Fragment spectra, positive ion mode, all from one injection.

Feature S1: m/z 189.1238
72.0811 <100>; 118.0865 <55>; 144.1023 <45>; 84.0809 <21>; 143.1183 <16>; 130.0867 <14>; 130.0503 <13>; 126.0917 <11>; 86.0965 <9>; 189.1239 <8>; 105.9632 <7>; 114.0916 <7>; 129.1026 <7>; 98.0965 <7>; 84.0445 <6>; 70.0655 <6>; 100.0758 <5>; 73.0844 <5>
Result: Likely formula C8H16N2O3 ([M+H]+, ion C8H17N2O3+). Likely class: Carboxylic acids and derivatives. Observed at 0.4 min.
Peak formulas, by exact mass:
189.1239: C8H17N2O3+ (precursor)
144.1023: C7H14NO2+
143.1183: C7H15N2O+
130.0867: C6H12NO2+
130.0503: C5H8NO3+
129.1026: C6H13N2O+
126.0917: C7H12NO+
118.0865: C5H12NO2+
114.0916: C6H12NO+
100.0758: C5H10NO+
98.0965: C6H12N+
86.0965: C5H12N+
84.0809: C5H10N+
84.0445: C4H6NO+
72.0811: C4H10N+
70.0655: C4H8N+
Candidates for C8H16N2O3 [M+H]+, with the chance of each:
Ala-Val, CC(N)C(=O)NC(C(=O)O)C(C)C 15%
2-(3-aminopropanoylamino)-3-methylbutanoic acid, CC(C)C(NC(=O)CCN)C(=O)O 4%
something else 81%

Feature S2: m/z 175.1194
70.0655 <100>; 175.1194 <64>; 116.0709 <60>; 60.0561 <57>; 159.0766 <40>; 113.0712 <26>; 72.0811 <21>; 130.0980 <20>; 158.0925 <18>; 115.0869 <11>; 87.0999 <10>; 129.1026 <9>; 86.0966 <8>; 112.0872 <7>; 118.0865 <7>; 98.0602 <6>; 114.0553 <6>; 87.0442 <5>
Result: Tentative: Arginine (C6H14N4O2, [M+H]+), C(=O)(O)C(N)CCCNC(=N)N, or a close isomer. (Carboxylic acids and derivatives). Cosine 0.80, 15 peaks. Observed at 0.4 min.
Peak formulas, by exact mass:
175.1194: C6H15N4O2+ (precursor)
158.0925: C6H12N3O2+
130.0980: C5H12N3O+
116.0709: C5H10NO2+
115.0869: C5H11N2O+
113.0712: C5H9N2O+
112.0872: C5H10N3+
98.0602: C5H8NO+
72.0811: C4H10N+
70.0655: C4H8N+

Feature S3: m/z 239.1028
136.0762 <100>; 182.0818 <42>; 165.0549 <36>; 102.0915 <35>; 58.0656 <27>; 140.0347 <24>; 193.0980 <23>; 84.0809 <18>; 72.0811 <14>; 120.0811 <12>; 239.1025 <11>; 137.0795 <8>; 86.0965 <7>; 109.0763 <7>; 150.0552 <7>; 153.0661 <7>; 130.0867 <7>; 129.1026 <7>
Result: [M+H]+ of C11H14N2O4. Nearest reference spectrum Gly-Tyr, NCC(=O)NC(Cc1ccc(O)cc1)C(=O)O; the fit is partial, so an isomer is as likely. Compound class: Organic acids and derivatives / Carboxylic acids and derivatives. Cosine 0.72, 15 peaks. Observed at 0.5 min.
Peak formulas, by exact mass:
239.1025: C11H15N2O4+ (precursor)
193.0980: C10H13N2O2+
182.0818: C9H12NO3+
165.0549: C9H9O3+
140.0347: C6H6NO3+
136.0762: C8H10NO+
130.0867: C6H12NO2+
120.0811: C8H10N+
86.0965: C5H12N+
84.0809: C5H10N+
72.0811: C4H10N+

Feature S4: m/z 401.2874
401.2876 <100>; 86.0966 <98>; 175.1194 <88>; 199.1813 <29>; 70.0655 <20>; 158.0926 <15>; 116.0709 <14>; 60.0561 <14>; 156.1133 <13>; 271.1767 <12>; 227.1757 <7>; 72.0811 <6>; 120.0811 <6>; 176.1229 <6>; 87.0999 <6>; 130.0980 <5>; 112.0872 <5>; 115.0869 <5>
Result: [M+H]+ of C18H36N6O4: isoleucylleucylarginine, CCC(C)C(N)C(=O)NC(CC(C)C)C(=O)NC(CCCN=C(N)N)C(=O)O, or an isomer much like it. Likely class: Polypeptides. Observed at 0.5 min.
Peak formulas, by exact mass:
401.2876: C18H37N6O4+ (precursor)
271.1767: C12H23N4O3+
227.1757: C12H23N2O2+
199.1813: C11H23N2O+
175.1194: C6H15N4O2+
158.0926: C6H12N3O2+
156.1133: C7H14N3O+
130.0980: C5H12N3O+
120.0811: C8H10N+
116.0709: C5H10NO2+
115.0869: C5H11N2O+
112.0872: C5H10N3+
86.0966: C5H12N+
72.0811: C4H10N+
70.0655: C4H8N+
Candidates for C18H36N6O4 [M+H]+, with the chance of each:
leucylleucylarginine, CC(C)CC(N)C(=O)NC(CC(C)C)C(=O)NC(CCCN=C(N)N)C(=O)O 30%
isoleucylleucylarginine, CCC(C)C(N)C(=O)NC(CC(C)C)C(=O)NC(CCCN=C(N)N)C(=O)O 4%
leucylisoleucylarginine, CCC(C)C(NC(=O)C(N)CC(C)C)C(=O)NC(CCCN=C(N)N)C(=O)O 3%
something else 63%

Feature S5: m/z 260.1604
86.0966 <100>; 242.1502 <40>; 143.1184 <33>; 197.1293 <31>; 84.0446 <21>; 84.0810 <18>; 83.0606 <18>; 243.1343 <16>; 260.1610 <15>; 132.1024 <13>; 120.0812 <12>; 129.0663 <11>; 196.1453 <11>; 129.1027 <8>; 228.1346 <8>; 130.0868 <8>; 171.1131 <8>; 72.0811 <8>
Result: Likely formula C11H21N3O4 ([M+H]+, ion C11H22N3O4+). Likely class: Carboxylic acids and derivatives. Observed at 0.5 min.
Peak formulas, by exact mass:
260.1610: C11H22N3O4+ (precursor)
243.1343: C11H19N2O4+
242.1502: C11H20N3O3+
228.1346: C10H18N3O3+
197.1293: C10H17N2O2+
196.1453: C10H18N3O+
171.1131: C8H15N2O2+
143.1184: C7H15N2O+
132.1024: C6H14NO2+
130.0868: C6H12NO2+
129.1027: C6H13N2O+
129.0663: C5H9N2O2+
120.0812: C8H10N+
86.0966: C5H12N+
84.0810: C5H10N+
84.0446: C4H6NO+
83.0606: C4H7N2+
72.0811: C4H10N+
Candidates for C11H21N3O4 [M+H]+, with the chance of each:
Gln-Ile, CCC(C)C(NC(=O)C(N)CCC(N)=O)C(=O)O 13%
Gln-Leu, CC(C)CC(NC(=O)C(N)CCC(N)=O)C(=O)O 4%
something else 83%

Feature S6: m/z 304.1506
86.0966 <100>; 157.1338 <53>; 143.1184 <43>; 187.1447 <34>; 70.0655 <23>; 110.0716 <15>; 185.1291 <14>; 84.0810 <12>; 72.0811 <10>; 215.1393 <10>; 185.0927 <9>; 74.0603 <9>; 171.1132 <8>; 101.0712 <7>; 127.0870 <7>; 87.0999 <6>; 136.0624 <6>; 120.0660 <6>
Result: Likely formula C12H21N3O6 ([M+H]+, ion C12H22N3O6+). Observed at 0.6 min.
Peak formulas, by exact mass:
215.1393: C10H19N2O3+
187.1447: C9H19N2O2+
185.1291: C9H17N2O2+
185.0927: C8H13N2O3+
171.1132: C8H15N2O2+
157.1338: C8H17N2O+
143.1184: C7H15N2O+
127.0870: C6H11N2O+
120.0660: C4H10NO3+
110.0716: C5H8N3+
101.0712: C4H9N2O+
86.0966: C5H12N+
84.0810: C5H10N+
74.0603: C3H8NO+
72.0811: C4H10N+
70.0655: C4H8N+

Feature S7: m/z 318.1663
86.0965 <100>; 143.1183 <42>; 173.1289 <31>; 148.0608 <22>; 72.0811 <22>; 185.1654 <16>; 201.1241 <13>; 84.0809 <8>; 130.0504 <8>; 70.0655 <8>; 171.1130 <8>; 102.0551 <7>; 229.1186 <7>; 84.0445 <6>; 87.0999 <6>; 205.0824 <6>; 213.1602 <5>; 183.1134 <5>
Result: Likely formula C13H23N3O6 ([M+H]+, ion C13H24N3O6+). Likely class: Polypeptides. Observed at 0.6 min.
Peak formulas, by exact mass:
229.1186: C10H17N2O4+
213.1602: C11H21N2O2+
205.0824: C7H13N2O5+
201.1241: C9H17N2O3+
185.1654: C10H21N2O+
183.1134: C9H15N2O2+
173.1289: C8H17N2O2+
171.1130: C8H15N2O2+
148.0608: C5H10NO4+
143.1183: C7H15N2O+
130.0504: C5H8NO3+
102.0551: C4H8NO2+
86.0965: C5H12N+
84.0809: C5H10N+
84.0445: C4H6NO+
72.0811: C4H10N+
70.0655: C4H8N+

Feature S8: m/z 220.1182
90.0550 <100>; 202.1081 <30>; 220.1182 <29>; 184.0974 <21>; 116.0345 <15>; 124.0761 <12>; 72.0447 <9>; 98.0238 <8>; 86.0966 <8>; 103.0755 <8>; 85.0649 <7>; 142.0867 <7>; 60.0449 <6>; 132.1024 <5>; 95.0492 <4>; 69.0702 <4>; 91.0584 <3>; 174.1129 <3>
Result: Putatively pantothenic acid (C9H17NO5, [M+H]+): CC(C)(CO)C(O)C(=O)NCCC(=O)O Stereochemistry is not determined. Class: Organic oxygen compounds > Organooxygen compounds. Observed at 0.6 min.
Peak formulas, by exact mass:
220.1182: C9H18NO5+ (precursor)
202.1081: C9H16NO4+
184.0974: C9H14NO3+
174.1129: C8H16NO3+
142.0867: C7H12NO2+
124.0761: C7H10NO+
116.0345: C4H6NO3+ from *C(=O)NCCC(=O)O
103.0755: C5H11O2+ from *C(O)C(C)(C)CO
98.0238: C4H4NO2+
95.0492: C6H7O+
90.0550: C3H8NO2+
86.0966: C5H12N+
85.0649: C5H9O+
72.0447: C3H6NO+
69.0702: C5H9+

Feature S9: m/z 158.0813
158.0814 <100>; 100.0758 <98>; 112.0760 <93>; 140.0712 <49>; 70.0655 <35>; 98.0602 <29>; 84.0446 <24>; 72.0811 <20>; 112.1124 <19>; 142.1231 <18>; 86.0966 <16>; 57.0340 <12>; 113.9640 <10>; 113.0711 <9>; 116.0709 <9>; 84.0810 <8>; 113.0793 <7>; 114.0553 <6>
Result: Likely formula C7H11NO3 ([M+H]+, ion C7H12NO3+). Observed at 0.6 min.
Peak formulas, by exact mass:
158.0814: C7H12NO3+ (precursor)
140.0712: C7H10NO2+
116.0709: C5H10NO2+
114.0553: C5H8NO2+
112.0760: C6H10NO+
100.0758: C5H10NO+
98.0602: C5H8NO+
86.0966: C5H12N+
84.0810: C5H10N+
84.0446: C4H6NO+
72.0811: C4H10N+
70.0655: C4H8N+
57.0340: C3H5O+
Candidates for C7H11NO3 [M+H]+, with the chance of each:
N-acetylproline, CC(=O)N1CCCC1C(=O)O 19%
something else 81%

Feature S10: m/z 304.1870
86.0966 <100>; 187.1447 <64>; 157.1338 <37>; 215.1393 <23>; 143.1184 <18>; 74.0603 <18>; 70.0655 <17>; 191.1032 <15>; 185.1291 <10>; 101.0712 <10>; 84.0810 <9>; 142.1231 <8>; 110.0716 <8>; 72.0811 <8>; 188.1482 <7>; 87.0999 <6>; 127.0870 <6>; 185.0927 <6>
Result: Likely formula C13H25N3O5 ([M+H]+, ion C13H26N3O5+). Likely class: Polypeptides. Observed at 0.6 min.
Peak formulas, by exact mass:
215.1393: C10H19N2O3+
191.1032: C7H15N2O4+
187.1447: C9H19N2O2+
185.1291: C9H17N2O2+
185.0927: C8H13N2O3+
157.1338: C8H17N2O+
143.1184: C7H15N2O+
142.1231: C8H16NO+
127.0870: C6H11N2O+
110.0716: C5H8N3+
101.0712: C4H9N2O+
86.0966: C5H12N+
84.0810: C5H10N+
74.0603: C3H8NO+
72.0811: C4H10N+
70.0655: C4H8N+
Candidates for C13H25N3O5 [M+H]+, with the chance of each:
Ile-Ala-Thr, CCC(C)C(N)C(=O)NC(C)C(=O)NC(C(=O)O)C(C)O 24%
Leu-Ala-Thr, CC(C)CC(N)C(=O)NC(C)C(=O)NC(C(=O)O)C(C)O 6%
something else 70%

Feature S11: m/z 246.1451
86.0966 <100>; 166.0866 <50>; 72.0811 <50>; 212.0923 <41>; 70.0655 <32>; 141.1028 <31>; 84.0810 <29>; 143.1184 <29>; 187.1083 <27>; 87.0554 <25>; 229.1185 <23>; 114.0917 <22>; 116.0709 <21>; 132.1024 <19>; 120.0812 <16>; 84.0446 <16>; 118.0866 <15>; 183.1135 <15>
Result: Level 3: related to the [M+H]+ ion of aspartylleucine, CC(C)CC(NC(=O)C(N)CC(=O)O)C(=O)O, with +HN -O (-0.9840 Da). Formula C10H19N3O4, [M+H]+. The scaffold is a hypothesis. Observed at 0.6 min.
Peak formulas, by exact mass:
229.1185: C10H17N2O4+
187.1083: C8H15N2O3+
183.1135: C9H15N2O2+
166.0866: C9H12NO2+
143.1184: C7H15N2O+
141.1028: C7H13N2O+
132.1024: C6H14NO2+
120.0812: C8H10N+
116.0709: C5H10NO2+
87.0554: C3H7N2O+
86.0966: C5H12N+
84.0810: C5H10N+
84.0446: C4H6NO+
72.0811: C4H10N+
70.0655: C4H8N+

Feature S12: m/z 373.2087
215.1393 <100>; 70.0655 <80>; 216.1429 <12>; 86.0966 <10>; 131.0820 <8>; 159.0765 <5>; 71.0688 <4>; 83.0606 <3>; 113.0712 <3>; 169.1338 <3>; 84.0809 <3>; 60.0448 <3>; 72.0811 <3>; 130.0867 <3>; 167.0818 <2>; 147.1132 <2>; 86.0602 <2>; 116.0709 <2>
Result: Likely formula C16H28N4O6 ([M+H]+, ion C16H29N4O6+). Likely class: Polypeptides. Observed at 0.6 min.
Peak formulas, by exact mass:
215.1393: C10H19N2O3+
159.0765: C6H11N2O3+
131.0820: C5H11N2O2+
86.0966: C5H12N+
70.0655: C4H8N+
Candidates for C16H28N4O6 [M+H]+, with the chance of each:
CC(NC(=O)C(N)CO)C(=O)N1CCCC1C(=O)NC(C(=O)O)C(C)C (in silico) 6%
CC(N)C(=O)NC(CO)C(=O)N1CCCC1C(=O)NC(C(=O)O)C(C)C (in silico) 6%
something else 88%

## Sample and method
Species: Mus musculus
Acquired on: Q-Exactive
Material: feces
Genotype: Apoe knockout
Study: ApoEKO IHC mousegut
